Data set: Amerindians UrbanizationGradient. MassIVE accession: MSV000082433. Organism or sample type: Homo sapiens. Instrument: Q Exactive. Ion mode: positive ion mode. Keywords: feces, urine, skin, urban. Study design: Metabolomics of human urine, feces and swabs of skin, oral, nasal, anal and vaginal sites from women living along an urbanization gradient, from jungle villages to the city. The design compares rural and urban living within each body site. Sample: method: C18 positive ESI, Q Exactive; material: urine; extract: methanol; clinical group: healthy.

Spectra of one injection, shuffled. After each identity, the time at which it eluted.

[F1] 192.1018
# VERY STRONG (70-100%)
146.097 [C10H12N+ (loss of CH2O2)]
# STRONG (30-70%)
120.081 [C8H10N+ (loss of C3H4O2)]
# MEDIUM (10-30%)
128.107, 146.060 [C9H8NO+ (loss of C2H6O)], 192.102 [C11H14NO2+ precursor]
# WEAK (0-10%)
105.070 [C8H9+ (loss of C3H5NO2)], 108.905, 118.065 [C8H8N+ (loss of C3H6O2)], 129.070 [C10H9+ (loss of CH5NO2)], 131.050, 133.065, 147.100, 149.083, 164.108
What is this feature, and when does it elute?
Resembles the [M+H]+ spectrum of 2-Hydroxy-N-phenylpropanamide (CC(O)C(=O)Nc1ccccc1, m/z 166.0863); the precursor differs by +C2H2. (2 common, 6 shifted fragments) So [M+H]+ of C11H13NO2. The scaffold is a hypothesis. It comes off at 7.3 min.

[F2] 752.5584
# VERY STRONG (70-100%)
361.274 [C23H37O3+]
# STRONG (30-70%)
59.050, 67.055, 81.070, 87.044, 91.054 [C7H7+], 93.070 [C7H9+], 95.086 [C7H11+], 119.086 [C9H11+], 392.292 [C20H43NO4P+]
# MEDIUM (10-30%)
79.054, 121.101 [C9H13+], 203.180 [C15H23+], 294.315 [C20H40N+]
Which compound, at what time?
Level 3: C43H78NO7P | [M+H]+ | PE O-38:5 or isomer. Sum composition; the individual chains are not resolved. Belongs to ether phosphatidylethanolamine. It comes off at 5.7 min.

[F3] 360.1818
# VERY STRONG (70-100%)
130.050 [C5H8NO3+]
# STRONG (30-70%)
122.027 [C3H8NO2S+], 272.168 [C14H26NO2S+ (loss of C3H4O3)], 314.178 [C16H28NO3S+ (loss of CH2O2)]
# MEDIUM (10-30%)
84.045 [C4H6NO+], 85.029 [C4H5O2+], 90.055 [C3H8NO2+], 95.086 [C7H11+], 149.096 [C10H13O+], 161.133 [C12H17+], 164.038 [C5H10NO3S+], 179.143 [C12H19O+], 195.120 [C12H19S+], 318.173 [C15H28NO4S+ (loss of C2H2O)]
What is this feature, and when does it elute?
C17H30NO5S+; most likely C17H29NO5S as [M+H]+. No structure assigned. Class: Carboxylic acids and derivatives. (p = 0.98). It comes off at 4.1 min.

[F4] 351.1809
# VERY STRONG (70-100%)
197.081 [C10H13O4+]
# MEDIUM (10-30%)
204.048, 235.097 [C13H15O4+], 315.159 [C19H23O4+ (loss of 2 H2O)], 318.116, 333.170 [C19H25O5+ (loss of H2O)]
# WEAK (0-10%)
93.070, 109.101 [C8H13+], 151.076 [C9H11O2+], 177.055 [C10H9O3+], 181.086 [C10H13O3+], 209.081, 221.081 [C12H13O4+], 241.122 [C16H17O2+]
Annotation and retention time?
C19H27O6+; most likely C19H26O6 as [M+H]+. No structure assigned. (p = 0.79). It comes off at 4.8 min.

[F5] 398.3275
# VERY STRONG (70-100%)
85.029 [C4H5O2+]
# STRONG (30-70%)
398.327 [C23H44NO4+ precursor]
# MEDIUM (10-30%)
60.081 [C3H10N+]
# WEAK (0-10%)
57.070, 89.060, 144.102, 184.073, 339.254, 379.314, 380.319
What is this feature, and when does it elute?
CAR 16:1, C23H43NO4, [M+H]+; acylcarnitine by its class-specific fragments. Double-bond position and branching are not determined. It comes off at 5.2 min.

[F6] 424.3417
# VERY STRONG (70-100%)
85.029 [C4H5O2+]
# STRONG (30-70%)
424.343 [C25H46NO4+ precursor]
# MEDIUM (10-30%)
57.070 [C4H9+], 59.050 [C3H7O+], 60.081 [C3H10N+], 224.031
# WEAK (0-10%)
71.086 [C5H11+], 81.070 [C6H9+], 85.101 [C6H13+], 89.060, 95.086 [C7H11+], 109.101 [C8H13+], 149.024 [C8H5O3+], 229.950
Which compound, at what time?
Ion formula C25H46NO4+; adduct and structure open. Class: Fatty Acyls. (p = 0.99). It comes off at 5.3 min.

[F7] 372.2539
# VERY STRONG (70-100%)
99.044 [C5H7O2+], 129.070 [C10H9+], 161.097 [C11H13O+]
# STRONG (30-70%)
81.070 [C6H9+], 95.086 [C7H11+], 119.086 [C9H11+], 131.086 [C10H11+], 184.073
# MEDIUM (10-30%)
69.071 [C5H9+], 91.054 [C7H7+], 109.101 [C8H13+], 117.070 [C9H9+], 133.065 [C9H9O+], 135.117 [C10H15+]
Annotation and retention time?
Ion C23H34NO3+; neutral C23H33NO3, RDBE 8; structure open. It comes off at 5.4 min.

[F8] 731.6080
# VERY STRONG (70-100%)
184.074 [C5H15NO4P+]
# MEDIUM (10-30%)
86.097 [C5H12N+], 87.044 [C4H7O2+]
# WEAK (0-10%)
57.070, 59.050, 71.086, 73.029, 85.101, 125.000 [C2H6O4P+], 255.232
What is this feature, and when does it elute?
sphingomyelin; SM 36:1;O2; C41H83N2O6P; [M+H]+. It comes off at 5.5 min.

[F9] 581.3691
# VERY STRONG (70-100%)
351.305 [C26H39+], 369.316 [C26H41O+]
# STRONG (30-70%)
95.086 [C7H11+], 135.117 [C10H15+], 149.133 [C11H17+], 215.180 [C16H23+], 325.288 [C24H37+], 387.326 [C26H43O2+]
# MEDIUM (10-30%)
81.070 [C6H9+], 107.086 [C8H11+], 109.101 [C8H13+], 129.091 [C7H13O2+], 161.133 [C12H17+], 189.164 [C14H21+]
Which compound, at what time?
Ion formula C32H53O9+; adduct and structure open. This ion alone may not settle the call. (p = 0.94). It comes off at 4.2 min.

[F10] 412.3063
# VERY STRONG (70-100%)
85.029 [C4H5O2+], 412.306 [C23H42NO5+ precursor]
# MEDIUM (10-30%)
60.081 [C3H10N+]
# WEAK (0-10%)
67.055 [C5H7+], 69.070, 81.070 [C6H9+], 93.070, 95.086 [C7H11+], 109.101 [C8H13+], 121.101 [C9H13+], 135.117, 144.102 [C7H14NO2+], 145.050 [C6H9O4+], 191.180 [C14H23+]
What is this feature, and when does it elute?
Fragments are those of a acylcarnitine. Mass fits CAR 16:2;O, C23H41NO5, as [M+H]+. It comes off at 4.6 min.

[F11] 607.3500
# VERY STRONG (70-100%)
431.316 [C27H43O4+]
# STRONG (30-70%)
97.065 [C6H9O+], 395.295 [C27H39O2+]
# MEDIUM (10-30%)
81.070 [C6H9+], 177.128 [C12H17O+], 269.191 [C19H25O+], 297.220, 367.300 [C26H39O+], 377.283 [C27H37O+], 413.304 [C27H41O3+]
# WEAK (0-10%)
109.101 [C8H13+], 121.101 [C9H13+], 159.117 [C12H15+], 432.320
Identity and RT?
C33H51O10+; most likely C33H50O10 as [M+H]+. No structure assigned. Class: Steroids and steroid derivatives. (p = 0.99). It comes off at 4.6 min.

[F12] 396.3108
# VERY STRONG (70-100%)
85.029 [C4H5O2+]
# STRONG (30-70%)
396.311 [C23H42NO4+ precursor]
# MEDIUM (10-30%)
60.081 [C3H10N+], 99.044 [C5H7O2+]
# WEAK (0-10%)
69.070 [C5H9+], 81.070, 83.086 [C6H11+], 95.086 [C7H11+], 97.102, 109.102, 133.065, 133.086, 144.102, 379.313
Which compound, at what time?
Lipid: CAR 16:2 (C23H41NO4, [M+H]+). It comes off at 5.0 min.

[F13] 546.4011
# VERY STRONG (70-100%)
89.060
# STRONG (30-70%)
71.086 [C5H11+], 121.065 [C8H9O+], 133.086
# MEDIUM (10-30%)
57.070 [C4H9+], 85.102 [C6H13+], 87.044 [C4H7O2+], 165.091 [C10H13O2+], 177.113, 180.102, 247.206 [C17H27O+], 291.232 [C19H31O2+], 403.233 [C20H35O8+], 529.375 [C29H53O8+ (loss of NH3)]
What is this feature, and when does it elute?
Level 3: related to the [M+NH4]+ ion of Nonoxynol-9, CCCCCCCCCc1ccc(OCCOCCOCCOCCOCCOCCOCCOCCOCCO)cc1, with -C4H8O2 (-88.0524 Da). 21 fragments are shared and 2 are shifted. Ion C29H56NO8+, neutral C29H52O8. The link is tentative. It comes off at 5.4 min.

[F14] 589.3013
# VERY STRONG (70-100%)
180.102 [C10H14NO2+], 301.154 [C17H21N2O3+]
# MEDIUM (10-30%)
122.060 [C7H8NO+], 343.166 [C19H23N2O4+], 466.235 [C26H32N3O5+]
# WEAK (0-10%)
164.071 [C9H10NO2+], 179.094, 181.106, 302.156, 344.172, 413.266
Which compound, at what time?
C33H41N4O6+; most likely C33H40N4O6 as [M+H]+. No structure assigned. Class: Tetrapyrroles and derivatives. (p = 0.96). It comes off at 4.5 min.
Structure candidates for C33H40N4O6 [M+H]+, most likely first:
C=CC1=C(C)C(Cc2[nH]c(Cc3[nH]c(CC4NC(=O)C(C)=C4C=C)c(C)c3CCC(=O)O)c(CCC(=O)O)c2C)NC1=O 0.23
CCC1=C(C)C(=O)NC1=Cc1[nH]c(Cc2[nH]c(C=C3NC(=O)C(C)=C3CC)c(C)c2CCC(=O)O)c(CCC(=O)O)c1C 0.03
C=CC1=C(C)C(Cc2[nH]c(Cc3[nH]c(CC4NC(=O)C(C=C)=C4C)c(C)c3CCC(=O)O)c(CCC(=O)O)c2C)NC1=O (in silico) 0.03
not listed 0.71

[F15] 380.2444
# VERY STRONG (70-100%)
380.244 [C21H34NO5+ precursor]
# MEDIUM (10-30%)
60.081 [C3H10N+], 67.055 [C5H7+], 79.055 [C6H7+], 81.070 [C6H9+], 85.029 [C4H5O2+], 93.070 [C7H9+], 107.086 [C8H11+], 149.133 [C11H17+], 177.128 [C12H17O+]
# WEAK (0-10%)
109.102 [C8H13+], 135.117 [C10H15+], 144.102 [C7H14NO2+], 162.113 [C7H16NO3+]
What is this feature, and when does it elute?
Fragments are those of a acylcarnitine. Mass fits CAR 14:4;O, C21H33NO5, as [M+H]+. The places of the oxygens and of any double bond are not determined. It comes off at 4.0 min.

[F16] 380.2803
# VERY STRONG (70-100%)
99.044 [C5H7O2+]
# MEDIUM (10-30%)
85.029 [C4H5O2+], 380.282 [C22H38NO4+ precursor]
# WEAK (0-10%)
60.081, 71.050, 81.070, 107.086, 117.055, 121.101, 147.117, 177.164, 197.081, 264.267
Which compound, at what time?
Best ion formula, uncertain: C22H38NO4+. (p = 0.86). It comes off at 4.8 min.

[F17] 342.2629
# VERY STRONG (70-100%)
99.044 [C5H7O2+]
# STRONG (30-70%)
85.029 [C4H5O2+], 342.264 [C19H36NO4+ precursor]
# WEAK (0-10%)
60.081 [C3H10N+], 69.070 [C5H9+], 81.070, 83.086, 95.086 [C7H11+], 109.101, 121.101, 137.060, 147.117, 283.191 [C16H27O4+ (loss of C3H9N)], 324.199
What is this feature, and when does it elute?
Ion formula C19H36NO4+; adduct and structure open. Class: Fatty Acyls. (p = 1.00). It comes off at 4.7 min.

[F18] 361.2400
# VERY STRONG (70-100%)
203.180 [C15H23+]
# STRONG (30-70%)
81.070 [C6H9+], 93.070 [C7H9+], 95.086 [C7H11+], 107.086 [C8H11+], 109.101 [C8H13+], 119.086 [C9H11+], 130.050, 147.117 [C11H15+], 343.228 [C22H31O3+ (loss of H2O)], 361.236 [C22H33O4+ precursor]
# MEDIUM (10-30%)
105.070 [C8H9+], 135.117 [C10H15+], 161.133 [C12H17+]
Which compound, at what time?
Ion formula C22H33O4+; adduct and structure open. (p = 0.99). It comes off at 4.5 min.
